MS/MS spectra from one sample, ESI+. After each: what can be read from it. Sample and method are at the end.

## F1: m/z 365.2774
71.0791 4
126.0525 63 C4H9NNaO2+
240.2320 39 C15H30NO+
262.2140 55 C15H29NNaO+
263.2180 7
307.2707 66 C17H36N2NaO+ (loss of C2H2O2)
365.2762 100 C19H38N2NaO3+ (precursor)
Result: [M+Na]+ of C19H38N2O3: Lauramidopropyl betaine, CCCCCCCCCCCC(=O)NCCC[N+](C)(C)CC(=O)[O-], or an isomer much like it. Class: Carboxylic acids and derivatives. Confidence 0.94. Retention time: 4.9 min.
Structure candidates for C19H38N2O3 [M+Na]+, most likely first: Lauramidopropyl betaine, CCCCCCCCCCCC(=O)NCCC[N+](C)(C)CC(=O)[O-] 0.94; something else 0.06

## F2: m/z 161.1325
55.0546 2
67.0546 7 C5H7+ (loss of C7H10)
69.0701 6 C5H9+ (loss of C7H8)
79.0544 6 C6H7+ (loss of C6H10)
81.0700 18 C6H9+ (loss of C6H8)
91.0543 19 C7H7+ (loss of C5H10)
93.0698 14 C7H9+ (loss of C5H8)
95.0855 5 C7H11+ (loss of C5H6)
105.0699 46 C8H9+ (loss of C4H8)
106.0728 2
107.0856 2
111.9681 1
119.0854 46 C9H11+ (loss of C3H6)
119.9566 1
120.0808 2
120.0888 2
133.1011 29 C10H13+ (loss of C2H4)
159.1175 1
161.1325 100 C12H17+ (precursor)
Result: Ion formula C12H17+; adduct and structure open. Confidence 0.99. Retention time: 5.1 min.

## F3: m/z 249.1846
52.9018 3
53.9143 2
55.0546 4 C4H7+
67.0546 16 C5H7+
69.0703 6 C5H9+
79.0544 16 C6H7+
81.0700 17 C6H9+
83.0855 6 C6H11+
91.0540 7 C7H7+
93.0698 39 C7H9+
95.0854 17 C7H11+
107.0855 22 C8H11+
109.1002 4 C8H13+
119.0853 13 C9H11+
121.1010 94 C9H13+
122.1045 3
123.0439 69 C7H7O2+
131.0854 4
133.1010 17 C10H13+
135.1168 28 C10H15+
137.0959 17 C9H13O+
145.1011 3
147.1169 4 C11H15+
149.0594 20 C9H9O2+
149.0958 7 C10H13O+
151.1119 4
163.0751 25 C10H11O2+ (loss of C6H14)
167.1061 3
213.1634 6 C16H21+ (loss of 2 H2O)
221.1544 4
226.9565 4
231.1748 11 C16H23O+ (loss of H2O)
249.1847 100 C16H25O2+ (precursor)
Result: Ion formula C16H25O2+; adduct and structure open. Confidence 1.00. Retention time: 4.4 min.

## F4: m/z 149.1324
67.0545 3 C5H7+ (loss of C6H10)
69.0701 11 C5H9+ (loss of C6H8)
79.0543 17 C6H7+ (loss of C5H10)
81.0701 22 C6H9+ (loss of C5H8)
91.0541 5 C7H7+ (loss of C4H10)
93.0697 65 C7H9+ (loss of C4H8)
95.0851 4 C7H11+ (loss of C4H6)
107.0854 58 C8H11+ (loss of C3H6)
121.0281 6
121.0646 27
121.1011 32 C9H13+ (loss of C2H4)
125.9609 3
131.1346 3
149.1324 100 C11H17+ (precursor)
Result: Ion formula C11H17+; adduct and structure open. Confidence 1.00. Retention time: 4.4 min.

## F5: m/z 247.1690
51.0167 2
55.0548 11 C4H7+
81.0700 16 C6H9+
91.0544 4 C7H7+
93.0701 6 C7H9+
95.0856 22 C7H11+
99.0437 5 C5H7O2+
101.0599 7 C5H9O2+
105.0698 43 C8H9+
107.0856 13 C8H11+
119.0855 37 C9H11+
121.1016 3 C9H13+
124.0874 4
131.0856 11 C10H11+
133.1011 23 C10H13+
145.1011 19 C11H13+
147.1167 47 C11H15+
153.0915 3 C9H13O2+ (loss of C7H10)
159.1169 14 C12H15+ (loss of C4H8O2)
169.1012 15 C13H13+ (loss of C3H10O2)
185.1320 7 C14H17+ (loss of C2H6O2)
187.1477 52 C14H19+ (loss of C2H4O2)
191.1076 5
201.1267 4 C14H17O+ (loss of C2H6O)
211.1484 30 C16H19+ (loss of 2 H2O)
229.1584 18 C16H21O+ (loss of H2O)
247.1693 100 C16H23O2+ (precursor)
Result: Ion formula C16H23O2+; adduct and structure open. Confidence 1.00. Retention time: 5.1 min.

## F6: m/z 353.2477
67.0545 3 C5H7+
81.0698 6 C6H9+
93.0697 6 C7H9+
95.0855 10 C7H11+
99.0430 3
105.0697 5 C8H9+
107.0855 4 C8H11+
109.1014 3 C8H13+
121.1007 3 C9H13+
123.0806 5 C8H11O+
131.0851 11 C10H11+
133.1009 5 C10H13+
143.0859 4 C11H11+
145.1010 11 C11H13+
147.1160 4 C11H15+
147.9511 3
157.1011 16 C12H13+
159.1169 18 C12H15+
161.1324 5 C12H17+
169.1002 3 C13H13+
171.1172 5 C13H15+
173.1323 6 C13H17+
185.1328 3 C14H17+
197.1323 4 C15H17+
199.1482 4 C15H19+
211.1480 13 C16H19+
223.1468 3
225.1636 6 C17H21+
235.1485 3 C18H19+
237.1645 5 C18H21+
252.1877 6 C19H24+•
293.2250 5 C22H29+ (loss of C2H4O2)
317.2257 11 C24H29+ (loss of 2 H2O)
335.2365 29 C24H31O+ (loss of H2O)
350.3486 3
353.2487 100 C24H33O2+ (precursor)
Result: Ion formula C24H33O2+; adduct and structure open. Class: Steroids and steroid derivatives. Confidence 0.99. Retention time: 4.9 min.

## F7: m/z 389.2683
81.0700 11 C6H9+
93.0696 12 C7H9+
95.0855 12 C7H11+
105.0695 8 C8H9+
107.0857 9 C8H11+
119.0856 12 C9H11+
131.0851 12 C10H11+
133.1008 10 C10H13+
143.0850 7 C11H11+
159.1168 26 C12H15+
169.1015 10 C13H13+
173.1321 11 C13H17+
199.1468 8
211.1462 10
227.1414 8
247.1694 7 C16H23O2+
317.2269 11 C24H29+ (loss of H8O4)
335.2361 28 C24H31O+ (loss of 3 H2O)
353.2473 100 C24H33O2+ (loss of 2 H2O)
354.2531 10
369.0656 9
371.2591 50 C24H35O3+ (loss of H2O)
384.1497 7
389.2677 42 C24H37O4+ (precursor)
Result: Ion formula C24H37O4+; adduct and structure open. Class: Steroids and steroid derivatives. Confidence 1.00. Retention time: 4.4 min.

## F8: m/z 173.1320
61.0852 3
72.0447 3
78.9454 3
105.0697 3 C8H9+ (loss of C5H8)
117.0698 5 C9H9+ (loss of C4H8)
122.0189 12
125.8701 3
131.0855 27 C10H11+ (loss of C3H6)
131.9307 3
144.1843 3
145.1013 24 C11H13+ (loss of C2H4)
146.9129 3
146.9251 3
149.9406 14
150.0143 17
158.1082 6 C12H14+•
173.1324 100 C13H17+ (precursor)
Result: Ion formula C13H17+; adduct and structure open. Confidence 1.00. Retention time: 4.5 min.
Structure candidates, most likely first: 1,4,4-trimethyl-2,3-dihydronaphthalen-1-ol, CC1(C)CCC(C)(O)c2ccccc21 as [M+H-H2O]+ 0.17; 1,1,6-Trimethyl-1,2-dihydronaphthalene, Cc1ccc2c(c1)C=CCC2(C)C as [M+H]+ 0.06; 2-(5,6,7,8-tetrahydronaphthalen-2-yl)propan-2-ol, CC(C)(O)c1ccc2c(c1)CCCC2 as [M+H-H2O]+ 0.05; something else 0.72

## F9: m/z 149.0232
65.0389 6 C5H5+ (loss of C3O3)
79.0546 2
81.0701 5
93.0335 2 C6H5O+ (loss of C2O2)
93.0699 7
107.0854 5
107.9600 1
121.0284 25 C7H5O2+ (loss of CO)
121.0879 1
121.1010 6
126.9199 1
130.0289 3
149.0233 100 C8H5O3+ (precursor)
Result: Ion formula C8H5O3+; adduct and structure open. Confidence 1.00. Retention time: 5.0 min.

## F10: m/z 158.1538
57.0703 10 C4H9+
70.0654 6 C4H8N+ (loss of C5H12O)
71.0858 5 C5H11+ (loss of C4H9NO)
86.0603 1
88.0757 10 C4H10NO+ (loss of C5H10)
97.0282 3
98.0316 2
102.0913 30 C5H12NO+ (loss of C4H8)
103.0946 1
116.1071 2 C6H14NO+ (loss of C3H6)
117.0698 2
117.9595 3
125.0025 2
131.0852 3
144.0932 1
158.1539 100 C9H20NO+ (precursor)
Result: C9H20NO+; most likely C9H19NO as [M+H]+. No structure assigned. Confidence 0.99. Retention time: 4.6 min.

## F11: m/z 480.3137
75.0265 100 C3H7S+
81.0699 22 C6H9+
93.0698 9 C7H9+
95.0855 51 C7H11+
98.0599 19 C5H8NO+
105.0698 11 C8H9+
107.0856 19 C8H11+
109.1010 25 C8H13+
121.1013 21 C9H13+
123.0805 10 C8H11O+
145.1012 24 C11H13+
147.1162 11 C11H15+
149.1321 10 C11H17+
157.1013 26 C12H13+
159.1168 23 C12H15+
161.1324 10 C12H17+
169.1013 11 C13H13+
171.1166 10 C13H15+
175.1115 10 C12H15O+
183.1174 9 C14H15+
197.1324 22 C15H17+
199.1471 20 C15H19+
209.1327 24 C16H17+
211.1481 21 C16H19+
223.1472 9 C17H19+
265.1942 9
269.1900 21 C19H25O+
293.1882 9
307.2408 59
317.2260 25 C24H29+
325.2529 39 C23H33O+
335.2365 43 C24H31O+
353.2465 49 C24H33O2+
444.2926 27 C27H42NO2S+ (loss of 2 H2O)
462.3067 39
480.3157 67 C27H46NO4S+ (precursor)
Result: C27H46NO4S+; most likely C27H45NO4S as [M+H]+. No structure assigned. Confidence 0.90. Retention time: 4.9 min.
Structure candidates for C27H45NO4S [M+H]+, most likely first: CSCCNC(=O)CCC(C)C1CCC2C3C(O)CC4CC(O)CCC4(C)C3CC(=O)C12C (in silico) 0.14; something else 0.86

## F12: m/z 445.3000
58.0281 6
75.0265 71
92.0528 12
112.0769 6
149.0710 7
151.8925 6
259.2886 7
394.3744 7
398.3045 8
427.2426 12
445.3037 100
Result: No confident match or formula. Retention time: 4.8 min.

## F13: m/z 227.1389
59.0484 2
61.0805 3
71.0850 3
84.9334 3
86.0599 7 C4H8NO+
90.9766 14
97.0282 17 C5H5O2+
109.1013 4
114.0548 14 C5H8NO2+
129.0656 17 C5H9N2O2+ (loss of C6H10O)
157.0607 100 C6H9N2O3+ (loss of C5H10)
158.0637 4
172.9994 3
175.9756 3
227.1404 4 C11H19N2O3+ (precursor)
Result: C11H19N2O3+; most likely C11H18N2O3 as [M+H]+. No structure assigned. Class: Azolidines. Confidence 0.98. Retention time: 4.6 min.
Structure candidates for C11H18N2O3 [M+H]+, most likely first: pentobarbital, CCCC(C)C1(CC)C(=O)NC(=O)NC1=O 0.30; 5-ethyl-5-pentan-3-yl-1,3-diazinane-2,4,6-trione, CCC(CC)C1(CC)C(=O)NC(=O)NC1=O 0.07; Amobarbital, CCC1(CCC(C)C)C(=O)N=C(O)NC1=O 0.04; 5-ethyl-5-(2-methylbutan-2-yl)-1,3-diazinane-2,4,6-trione, CCC(C)(C)C1(CC)C(=O)NC(=O)NC1=O 0.03; something else 0.56

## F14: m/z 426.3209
81.0700 5 C6H9+
93.0696 4 C7H9+
95.0854 12 C7H11+
105.0698 7 C8H9+
107.0855 11 C8H11+
109.1011 5 C8H13+
110.9836 3
119.0856 4 C9H11+
121.1009 6 C9H13+
133.1009 12 C10H13+
135.1163 6 C10H15+
145.1012 7 C11H13+
147.1170 13 C11H15+
157.1004 4
159.1169 18 C12H15+
161.1323 17 C12H17+
163.1481 4
169.9708 3
173.1328 12 C13H17+
175.1481 4 C13H19+
177.1267 4
185.1323 4 C14H17+
187.1475 5 C14H19+
193.1223 4
199.1470 4 C15H19+
213.1623 4
241.1953 5
319.2425 6
337.2523 28 C24H33O+ (loss of H11NO4)
338.2564 4
355.2199 5
355.2628 100 C24H35O2+ (loss of H9NO3)
356.2663 13
359.1760 4
373.2736 39 C24H37O3+ (loss of 2 H2O + NH3)
374.2799 4
Result: [M+NH4]+ of C24H40O5. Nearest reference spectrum cholic acid, CC(CCC(=O)O)C1CCC2C3C(O)CC4CC(O)CCC4(C)C3CC(O)C12C; the fit is partial, so an isomer is as likely. Retention time: 4.5 min.

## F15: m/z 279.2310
67.0545 76 C5H7+
80.9481 40
81.0700 100 C6H9+
95.0853 85 C7H11+
107.0857 14 C8H11+
109.1015 42 C8H13+
117.0716 7
121.1007 7 C9H13+
123.0683 7
123.1170 10 C9H15+
137.1321 11 C10H17+
149.1329 7 C11H17+
205.9233 8
239.0476 7
279.2319 29 C18H31O2+ (precursor)
Result: Ion formula C18H31O2+; adduct and structure open. Class: Fatty Acyls. Confidence 1.00. Retention time: 4.9 min.

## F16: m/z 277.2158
55.0549 4 C4H7+
67.0549 16 C5H7+
69.0703 4
79.0547 21 C6H7+
81.0703 20 C6H9+
83.0859 5 C6H11+
91.0541 5 C7H7+
93.0699 50 C7H9+
95.0858 9 C7H11+
107.0859 21 C8H11+
121.1011 100 C9H13+
122.0888 3
123.0444 24 C7H7O2+
135.1169 53 C10H15+
149.1332 8 C11H17+
159.1169 4
213.1045 4
277.2157 87 C18H29O2+ (precursor)
Result: Ion formula C18H29O2+; adduct and structure open. Class: Fatty Acyls. Confidence 1.00. Retention time: 5.0 min.

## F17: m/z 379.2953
50.0670 3
55.0182 3
57.0703 3
67.0545 9 C5H7+
69.0701 6 C5H9+
70.0656 4
72.0809 64 C4H10N+
81.0700 24 C6H9+
102.9979 3
109.1006 5 C8H13+
147.0801 14 C10H11O+
151.0752 5 C9H11O2+
157.1014 5 C12H13+
161.0955 5 C11H13O+
163.0752 7 C10H11O2+
163.8698 4
173.0947 4
175.0756 7 C11H11O2+
185.0963 4 C13H13O+
202.7638 4
203.1053 4
245.1898 14 C17H25O+
273.1837 15
290.2108 6 C18H28NO2+ (loss of C4H11NO)
344.2581 43 C22H34NO2+ (loss of H2O + NH3)
345.2616 5
361.2454 7
361.2855 100 C22H37N2O2+ (loss of H2O)
362.2879 6
379.2970 25 C22H39N2O3+ (precursor)
Result: C22H39N2O3+; most likely C22H38N2O3 as [M+H]+. No structure assigned. Confidence 0.89. Retention time: 4.6 min.

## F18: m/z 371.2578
59.9566 5
60.9647 5
91.0429 5
95.0858 10 C7H11+
101.0600 6 C5H9O2+
119.0855 7 C9H11+
123.0801 7 C8H11O+
133.1013 7 C10H13+
137.0856 5
138.1201 5
145.1010 11 C11H13+
157.1013 13 C12H13+
159.1167 12 C12H15+
175.1117 8 C12H15O+
183.1166 6 C14H15+
187.1455 6
211.1481 7 C16H19+
252.0239 6
317.2264 8 C24H29+ (loss of 3 H2O)
335.2366 13 C24H31O+ (loss of 2 H2O)
353.2475 61 C24H33O2+ (loss of H2O)
357.8468 6
371.2576 100 C24H35O3+ (precursor)
Result: Ion formula C24H35O3+; adduct and structure open. Class: Steroids and steroid derivatives. Confidence 0.99. Retention time: 4.5 min.

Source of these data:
Source: Rattus
Instrument: Q Exactive
Preparation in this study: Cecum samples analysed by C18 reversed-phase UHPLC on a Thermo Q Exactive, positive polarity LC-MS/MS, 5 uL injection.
Material: cecum
Method: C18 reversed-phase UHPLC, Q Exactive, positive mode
Data set: SEED - Rat Cecum
